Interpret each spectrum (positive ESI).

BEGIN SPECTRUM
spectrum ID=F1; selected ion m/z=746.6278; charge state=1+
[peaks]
523.472, 100 (C33H63O4+); 746.629, 89 (precursor); 473.363, 35 (C30H49O4+); 501.393, 21 (C32H53O4+); 161.133, 7 (C12H17+)
END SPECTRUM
Ion formula probably C46H84NO6+. RT 9.1 min.

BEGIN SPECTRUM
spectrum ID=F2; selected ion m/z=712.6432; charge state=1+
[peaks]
495.441, 100 (C31H59O4+); 467.409, 89 (C29H55O4+); 439.378, 84 (C27H51O4+); 712.643, 54 (precursor); 523.473, 50 (C33H63O4+); 551.504, 9 (C35H67O4+); 411.346, 3; 183.175, 3; 211.206, 3; 239.238, 2
155.144, 1; 95.087, 1
END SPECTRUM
triacylglycerol; TG 40:0; C43H82O6; [M+NH4]+. RT 9.4 min.

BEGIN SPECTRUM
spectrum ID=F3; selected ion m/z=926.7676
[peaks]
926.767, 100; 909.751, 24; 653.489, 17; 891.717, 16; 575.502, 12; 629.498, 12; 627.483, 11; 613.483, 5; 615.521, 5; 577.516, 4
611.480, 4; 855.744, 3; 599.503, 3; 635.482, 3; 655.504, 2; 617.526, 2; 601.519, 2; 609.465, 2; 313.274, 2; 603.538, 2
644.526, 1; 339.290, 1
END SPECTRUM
No confident match or formula. RT 9.3 min.

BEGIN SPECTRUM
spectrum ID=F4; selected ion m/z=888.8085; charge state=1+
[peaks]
615.494, 100; 575.500, 76 (C37H67O4+); 589.480, 73 (C37H65O5+); 591.495, 71 (C37H67O5+); 871.733, 70; 601.517, 35 (C39H69O4+); 577.516, 31 (C37H69O4+); 617.511, 28 (C39H69O5+); 603.533, 8 (C39H71O4+); 277.217, 7 (C18H29O2+)
279.232, 7 (C18H31O2+); 573.486, 7 (C37H65O4+); 853.725, 5; 745.596, 3; 549.487, 3; 593.511, 2 (C37H69O5+); 179.143, 2; 261.222, 2; 885.909, 2; 263.236, 2 (C18H31O+)
313.274, 1; 351.252, 1
END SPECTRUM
C56H102O6, [M+NH4]+: TG 53:3 or an isomer (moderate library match). Class: triacylglycerol. RT 9.2 min.

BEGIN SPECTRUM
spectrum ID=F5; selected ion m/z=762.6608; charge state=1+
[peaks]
465.392, 100 (C29H53O4+); 545.455, 74 (C35H61O4+); 519.439, 65 (C33H59O4+); 762.656, 61 (precursor); 491.408, 59 (C31H55O4+); 547.471, 56 (C35H63O4+); 575.502, 52 (C37H67O4+); 463.377, 50 (C29H51O4+); 517.424, 43 (C33H57O4+); 573.486, 43 (C37H65O4+)
489.393, 42 (C31H53O4+); 601.517, 41 (C39H69O4+); 745.632, 27 (C47H85O6+ (NH3 lost)); 467.409, 16 (C29H55O4+); 263.237, 8 (C18H31O+); 727.622, 5 (C47H83O5+ (H2O + NH3 lost)); 493.424, 4 (C31H57O4+); 521.455, 3; 245.226, 3; 135.118, 3
760.219, 2; 549.488, 2
END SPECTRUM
Lipid: TG 44:3 (C47H84O6, [M+NH4]+). Only the total of carbons and double bonds is known. RT 9.2 min.

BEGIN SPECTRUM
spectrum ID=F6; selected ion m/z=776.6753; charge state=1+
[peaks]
776.675, 100 (precursor); 479.410, 47 (C30H55O4+); 477.394, 22 (C30H53O4+); 575.502, 22 (C37H67O4+); 601.520, 20 (C39H69O4+); 561.488, 15 (C36H65O4+); 517.425, 15 (C33H57O4+); 503.410, 13 (C32H55O4+); 559.473, 12 (C36H63O4+); 505.425, 12 (C32H57O4+)
759.650, 11 (C48H87O6+ (NH3 lost)); 491.409, 9 (C31H55O4+); 481.425, 8 (C30H57O4+); 519.440, 8 (C33H59O4+); 573.488, 8 (C37H65O4+); 587.502, 7 (C38H67O4+); 522.525, 5 (C34H68NO2+); 589.518, 5 (C38H69O4+); 533.457, 5 (C34H61O4+); 531.441, 5 (C34H59O4+)
547.472, 5 (C35H63O4+); 758.735, 4
END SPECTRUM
[M+NH4]+ of TG 45:3, C48H86O6 (rule-based lipid annotation). Only the total of carbons and double bonds is known. RT 9.4 min.

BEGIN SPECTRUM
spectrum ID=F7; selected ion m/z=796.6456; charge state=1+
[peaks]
796.642, 100 (precursor); 573.485, 58 (C37H65O4+); 523.377, 17 (C34H51O4+); 575.502, 11 (C37H67O4+); 525.392, 9 (C34H53O4+); 501.392, 9 (C32H53O4+); 499.375, 8 (C32H51O4+); 161.132, 5 (C12H17+); 779.615, 4 (C50H83O6+ (NH3 lost)); 577.514, 2
261.219, 2; 495.400, 2; 527.408, 1; 159.117, 1; 761.608, 1; 497.361, 1; 607.559, 1; 313.273, 1; 523.463, 1; 317.247, 1
END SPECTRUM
Ion formula probably C50H86NO6+. RT 9.0 min.

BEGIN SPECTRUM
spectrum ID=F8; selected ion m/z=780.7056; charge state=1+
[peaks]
577.519, 100 (C37H69O4+); 549.487, 44 (C35H65O4+); 88.114, 21; 521.457, 13 (C33H61O4+); 523.472, 9 (C33H63O4+); 507.402, 4; 763.639, 4; 495.439, 3; 551.503, 2; 493.422, 2
745.616, 1; 535.435, 1; 481.390, 1
END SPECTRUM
C48H94NO6+; most likely C48H90O6 as [M+NH4]+. No structure assigned. Likely class: Glycerolipids. RT 9.1 min.

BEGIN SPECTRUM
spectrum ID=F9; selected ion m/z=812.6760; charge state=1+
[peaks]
812.671, 100 (precursor); 517.423, 23 (C33H57O4+); 795.646, 20 (C51H87O6+ (NH3 lost)); 515.408, 16 (C33H55O4+); 597.486, 14 (C39H65O4+); 491.408, 13 (C31H55O4+); 595.467, 11; 519.438, 9 (C33H59O4+); 601.514, 6; 493.423, 5 (C31H57O4+)
599.501, 4 (C39H67O4+); 625.513, 4; 465.390, 4; 623.501, 3 (C41H67O4+); 541.425, 3 (C35H57O4+); 569.456, 3 (C37H61O4+); 545.453, 3 (C35H61O4+); 777.638, 3 (C51H85O5+ (H2O + NH3 lost)); 513.392, 2 (C33H53O4+); 539.409, 2 (C35H55O4+)
573.486, 2 (C37H65O4+); 261.221, 2 (C18H29O+)
END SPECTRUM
[M+NH4]+ of TG 48:6, C51H86O6 (rule-based lipid annotation). Only the total of carbons and double bonds is known. RT 9.2 min.

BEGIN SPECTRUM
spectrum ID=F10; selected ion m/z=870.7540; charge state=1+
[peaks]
614.482, 100 (C38H64NO5+); 576.505, 92 (C36H66NO4+); 590.483, 64 (C36H64NO5+); 575.500, 49 (C37H67O4+); 613.478, 43; 589.478, 35; 588.468, 29 (C36H62NO5+); 277.215, 28 (C18H29O2+); 616.497, 27 (C38H66NO5+); 853.718, 22
587.463, 15; 179.143, 13 (C12H19O+); 615.495, 13 (C39H67O5+); 278.220, 12; 599.501, 9 (C39H67O4+); 180.145, 4; 577.516, 4; 351.251, 3; 573.484, 3; 597.480, 3
852.708, 3; 571.462, 3
END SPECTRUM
Composition C55H100NO6+; not identified further. Likely class: Glycerolipids. RT 9.0 min.

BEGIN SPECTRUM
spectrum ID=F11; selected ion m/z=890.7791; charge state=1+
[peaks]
855.739, 100 (C55H99O6+ (H2O + NH3 lost)); 575.501, 37 (C37H67O4+); 599.501, 33; 573.486, 32 (C37H65O4+); 601.517, 29 (C39H69O4+); 890.774, 24 (precursor); 873.749, 12 (C55H101O7+ (NH3 lost)); 577.516, 7 (C37H69O4+); 837.730, 7 (C55H97O5+ (2 H2O + NH3 lost)); 617.510, 4 (C39H69O5+)
603.530, 4; 576.507, 3; 591.491, 3; 593.505, 2; 261.221, 2; 872.765, 2; 313.274, 1; 743.620, 1; 263.236, 1; 590.485, 1
619.519, 1; 592.499, 1
END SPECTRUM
C55H104NO7+; most likely C55H100O7 as [M+NH4]+. No structure assigned. RT 9.0 min.

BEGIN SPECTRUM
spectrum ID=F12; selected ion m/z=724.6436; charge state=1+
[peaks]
724.641, 100 (precursor); 451.378, 45 (C28H51O4+); 549.487, 36 (C35H65O4+); 425.361, 23 (C26H49O4+); 453.393, 23 (C28H53O4+); 507.440, 22 (C32H59O4+); 479.409, 20 (C30H55O4+); 465.394, 16 (C29H53O4+); 521.455, 10 (C33H61O4+); 577.518, 10 (C37H69O4+)
535.470, 9 (C34H63O4+); 537.486, 9 (C34H65O4+); 563.502, 7 (C36H67O4+); 481.423, 6 (C30H57O4+); 509.456, 6 (C32H61O4+); 439.378, 6 (C27H51O4+); 493.423, 5 (C31H57O4+); 437.363, 5 (C27H49O4+); 591.535, 4 (C38H71O4+); 523.473, 3 (C33H63O4+)
467.406, 2 (C29H55O4+); 707.617, 2 (C44H83O6+ (NH3 lost))
END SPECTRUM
Lipid: TG 41:1 (C44H82O6, [M+NH4]+). Only the total of carbons and double bonds is known. RT 9.2 min.

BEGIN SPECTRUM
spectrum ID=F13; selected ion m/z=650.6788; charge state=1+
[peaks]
650.679, 100 (precursor); 632.667, 29 (C43H86NO+ (H2O lost)); 282.315, 18 (C19H40N+); 368.389, 8 (C24H50NO+); 268.300, 5 (C18H38N+); 615.500, 3; 300.323, 3; 382.402, 2 (C25H52NO+); 633.661, 2 (C43H85O2+ (NH3 lost)); 296.332, 2 (C20H42N+)
633.504, 2; 314.347, 1; 354.377, 1; 633.638, 1; 277.220, 1; 264.274, 1; 339.288, 1
END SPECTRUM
C43H88NO2+; most likely C43H87NO2 as [M+H]+. No structure assigned. Likely class: Sphingolipids. RT 9.3 min.
Ranked candidates for C43H87NO2 [M+H]+: CCCCCCCCCCCCCCCCCCCCCCCC(=O)NC(CC)C(O)CCCCCCCCCCCCCCC (in silico) (8%); CCCCCCCCCCCCCCCCCCCCCCCC(=O)NC(C)C(O)CCCCCCCCCCCCCCCC (in silico) (7%); something else (85%)

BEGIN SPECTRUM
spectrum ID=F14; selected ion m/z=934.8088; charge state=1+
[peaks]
934.801, 100 (precursor); 605.548, 69 (C39H73O4+); 615.497, 52; 899.766, 49 (C57H103O7+ (H2O + NH3 lost)); 883.772, 48; 617.512, 47 (C39H69O5+); 601.517, 21 (C39H69O4+); 881.756, 19 (C57H101O6+ (2 H2O + NH3 lost)); 599.501, 19; 916.794, 19 (C57H106NO7+ (H2O lost))
603.532, 14 (C39H71O4+); 643.527, 12; 277.216, 11 (C18H29O2+); 589.481, 8 (C37H65O5+); 799.679, 8; 261.221, 6 (C18H29O+); 865.761, 6; 577.517, 4 (C37H69O4+); 627.532, 4; 533.416, 3
341.304, 3 (C21H41O3+); 339.290, 3 (C21H39O3+)
END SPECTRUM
Composition C57H108NO8+; not identified further. Likely class: Glycerolipids. RT 9.3 min.

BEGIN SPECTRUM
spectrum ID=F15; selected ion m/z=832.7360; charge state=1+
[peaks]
521.455, 100 (C33H61O4+); 575.502, 55 (C37H67O4+); 601.518, 28 (C39H69O4+); 815.672, 21; 549.487, 18 (C35H65O4+); 603.533, 16 (C39H71O4+); 88.113, 15; 573.482, 9; 547.470, 8 (C35H63O4+); 523.473, 7 (C33H63O4+)
577.518, 6 (C37H69O4+); 559.435, 4; 533.418, 4; 519.439, 3; 797.661, 3; 615.497, 2; 313.274, 2; 535.441, 1; 576.504, 1; 277.216, 1
587.470, 1; 339.293, 1
END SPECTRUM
Composition C52H98NO6+; not identified further. Likely class: Glycerolipids. RT 9.2 min.

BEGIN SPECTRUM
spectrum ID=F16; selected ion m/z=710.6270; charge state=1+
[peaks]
437.363, 100 (C27H49O4+); 493.425, 84 (C31H57O4+); 411.347, 77 (C25H47O4+); 577.518, 72 (C37H69O4+); 521.457, 63 (C33H61O4+); 710.627, 62 (precursor); 465.395, 51 (C29H53O4+); 439.379, 30 (C27H51O4+); 549.488, 29 (C35H65O4+); 467.411, 22 (C29H55O4+)
495.441, 18 (C31H59O4+); 523.472, 17 (C33H63O4+); 693.602, 4 (C43H81O6+ (NH3 lost)); 265.254, 4; 409.333, 4; 605.552, 2; 183.175, 2; 239.238, 2; 155.144, 2; 211.206, 1
135.119, 1; 95.088, 1
END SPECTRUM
triacylglycerol; TG 40:1; C43H80O6; [M+NH4]+. RT 9.1 min.

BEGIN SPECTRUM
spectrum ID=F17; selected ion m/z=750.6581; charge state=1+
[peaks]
750.660, 100 (precursor); 575.503, 47 (C37H67O4+); 453.394, 44 (C28H53O4+); 477.394, 40 (C30H53O4+); 451.378, 20 (C28H51O4+); 479.410, 19 (C30H55O4+); 491.409, 17 (C31H55O4+); 533.456, 15 (C34H61O4+); 561.489, 14 (C36H65O4+); 505.425, 11 (C32H57O4+)
547.471, 10 (C35H63O4+); 519.440, 9 (C33H59O4+); 507.440, 8 (C32H59O4+); 465.393, 8 (C29H53O4+); 535.472, 8 (C34H63O4+); 563.503, 6 (C36H67O4+); 549.490, 5 (C35H65O4+); 589.519, 4 (C38H69O4+); 493.425, 3 (C31H57O4+); 733.633, 3 (C46H85O6+ (NH3 lost))
522.522, 3 (C34H68NO2+); 521.459, 3 (C33H61O4+)
END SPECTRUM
Level 3: TG 43:2 | C46H84O6 | [M+NH4]+. Only the total of carbons and double bonds is known. RT 9.3 min.

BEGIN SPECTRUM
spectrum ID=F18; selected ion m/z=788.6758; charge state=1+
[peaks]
491.407, 100 (C31H55O4+); 599.501, 72 (C39H67O4+); 788.672, 67 (precursor); 517.424, 60 (C33H57O4+); 573.486, 53 (C37H65O4+); 771.647, 52 (C49H87O6+ (NH3 lost)); 493.423, 49 (C31H57O4+); 489.393, 48 (C31H53O4+); 601.517, 47 (C39H69O4+); 571.471, 36 (C37H63O4+)
545.456, 34 (C35H61O4+); 543.441, 13 (C35H59O4+); 519.440, 12 (C33H59O4+); 753.639, 10 (C49H85O5+ (H2O + NH3 lost)); 263.237, 7 (C18H31O+); 515.409, 7 (C33H55O4+); 261.222, 6 (C18H29O+); 575.503, 5 (C37H67O4+); 547.472, 3; 337.274, 3
465.394, 3; 245.227, 3
END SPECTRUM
Lipid: TG 46:4 (C49H86O6, [M+NH4]+). Only the total of carbons and double bonds is known. RT 9.2 min.

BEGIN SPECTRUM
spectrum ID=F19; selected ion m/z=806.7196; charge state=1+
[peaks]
575.503, 100 (C37H67O4+); 88.114, 16; 603.536, 14 (C39H71O4+); 547.471, 13 (C35H63O4+); 549.487, 10 (C35H65O4+); 577.518, 8 (C37H69O4+); 521.456, 6 (C33H61O4+); 789.661, 4; 533.422, 4; 495.440, 3
519.442, 3; 507.404, 1
END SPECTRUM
C50H96NO6+; most likely C50H92O6 as [M+NH4]+. No structure assigned. Likely class: Glycerolipids. RT 9.1 min.

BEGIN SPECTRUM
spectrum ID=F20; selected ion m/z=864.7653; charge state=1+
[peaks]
591.495, 100 (C37H67O5+); 565.481, 44 (C35H65O5+); 549.486, 32 (C35H65O4+); 577.517, 30 (C37H69O4+); 619.527, 22 (C39H71O5+); 847.730, 22; 593.510, 17 (C37H69O5+); 551.502, 13 (C35H67O4+); 545.454, 4; 569.453, 4
590.483, 3; 567.438, 3; 597.485, 3; 543.439, 3; 563.464, 2; 517.425, 2; 829.713, 2; 519.437, 2; 571.469, 2; 550.490, 2
621.486, 2; 523.470, 1
END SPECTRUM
Composition C53H102NO7+; not identified further. Likely class: Glycerolipids. RT 9.3 min.

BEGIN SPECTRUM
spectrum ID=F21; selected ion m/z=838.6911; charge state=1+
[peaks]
838.693, 100 (precursor); 565.482, 34 (C35H65O5+); 519.440, 19 (C33H59O4+); 821.665, 19 (C53H89O6+ (NH3 lost)); 517.424, 18 (C33H57O4+); 523.471, 15 (C33H63O4+); 593.513, 13 (C37H69O5+); 543.439, 11 (C35H59O4+); 541.426, 11 (C35H57O4+); 621.486, 7 (C41H65O4+)
545.455, 5 (C35H61O4+); 595.471, 5 (C39H63O4+); 623.503, 5 (C41H67O4+); 551.501, 4 (C35H67O4+); 491.411, 4 (C31H55O4+); 597.484, 4 (C39H65O4+); 599.501, 3 (C39H67O4+); 567.440, 2 (C37H59O4+); 337.272, 2 (C21H37O3+); 571.469, 2 (C37H63O4+)
649.519, 2 (C43H69O4+); 803.654, 2 (C53H87O5+ (H2O + NH3 lost))
END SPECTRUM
Lipid: TG 50:7 (C53H88O6, [M+NH4]+). RT 9.3 min.

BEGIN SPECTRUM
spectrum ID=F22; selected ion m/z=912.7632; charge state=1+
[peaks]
895.733, 100 (C57H99O7+ (NH3 lost)); 912.754, 99; 615.495, 97 (C39H67O5+); 613.480, 78 (C39H65O5+); 601.516, 66 (C39H69O4+); 599.502, 40; 617.512, 17; 277.216, 14 (C18H29O2+); 824.643, 13; 877.725, 11
894.720, 10; 575.502, 6; 179.143, 5 (C12H19O+); 597.486, 4; 591.496, 3; 823.633, 3; 589.481, 3; 639.494, 3; 641.510, 2; 573.486, 2
279.231, 2; 625.518, 2
END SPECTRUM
Level 3: C57H98O7 | [M+NH4]+ | TG 54:6;O or isomer. Only the total of carbons and double bonds is known. Belongs to triacylglycerol. RT 9.0 min.

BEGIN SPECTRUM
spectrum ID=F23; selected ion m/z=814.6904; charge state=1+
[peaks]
517.422, 100 (C33H57O4+); 814.687, 80 (precursor); 519.438, 76 (C33H59O4+); 597.485, 73 (C39H65O4+); 599.500, 69 (C39H67O4+); 797.661, 61 (C51H89O6+ (NH3 lost)); 543.439, 21 (C35H59O4+); 571.471, 19 (C37H63O4+); 779.653, 10 (C51H87O5+ (H2O + NH3 lost)); 515.409, 10 (C33H55O4+)
261.221, 9 (C18H29O+); 263.237, 6 (C18H31O+); 545.454, 4 (C35H61O4+); 337.274, 4; 317.247, 3; 601.515, 3; 812.077, 2; 491.406, 2; 573.486, 2; 243.210, 2
257.211, 2; 521.455, 2
END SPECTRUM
Level 3: TG 48:5 | C51H88O6 | [M+NH4]+. Only the total of carbons and double bonds is known. RT 9.3 min.

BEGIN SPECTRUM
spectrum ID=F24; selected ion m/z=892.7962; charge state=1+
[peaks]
857.755, 100 (C55H101O6+ (H2O + NH3 lost)); 601.517, 98; 575.501, 85 (C37H67O4+); 577.516, 83 (C37H69O4+); 603.532, 67 (C39H71O4+); 892.784, 64; 619.522, 32; 875.761, 25; 593.506, 23; 618.516, 18
592.501, 16; 576.507, 11; 839.746, 10 (C55H99O5+ (2 H2O + NH3 lost)); 579.524, 8; 591.496, 7 (C37H67O5+); 605.542, 7; 573.487, 6; 578.522, 6; 595.517, 6; 617.511, 6
621.534, 5; 594.515, 5 (C36H68NO5+)
END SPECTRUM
Composition C55H106NO7+; not identified further. Likely class: Glycerolipids. RT 9.3 min.

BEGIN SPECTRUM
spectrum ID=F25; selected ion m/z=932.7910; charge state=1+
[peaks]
932.786, 100 (precursor); 615.496, 78 (C39H67O5+); 603.532, 72 (C39H71O4+); 897.750, 66 (C57H101O7+ (H2O + NH3 lost)); 881.756, 63; 631.491, 57 (C39H67O6+); 633.506, 46 (C39H69O6+); 605.548, 34 (C39H73O4+); 879.740, 24 (C57H99O6+ (2 H2O + NH3 lost)); 599.502, 21 (C39H67O4+)
914.777, 18 (C57H104NO7+ (H2O lost)); 613.482, 17; 915.757, 15; 293.211, 12 (C18H29O3+); 617.513, 11 (C39H69O5+); 659.523, 9 (C41H71O6+); 277.216, 9 (C18H29O2+); 597.486, 8; 577.519, 8 (C37H69O4+); 601.517, 7 (C39H69O4+)
757.632, 7 (C48H85O6+); 797.662, 6
END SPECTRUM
Composition C57H106NO8+; not identified further. Likely class: Glycerolipids. RT 9.2 min.

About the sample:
Source: Homo sapiens
Dose: 1 uM
Time: 7 days
Material: white adipose tissue
Method: positive ion mode
Study: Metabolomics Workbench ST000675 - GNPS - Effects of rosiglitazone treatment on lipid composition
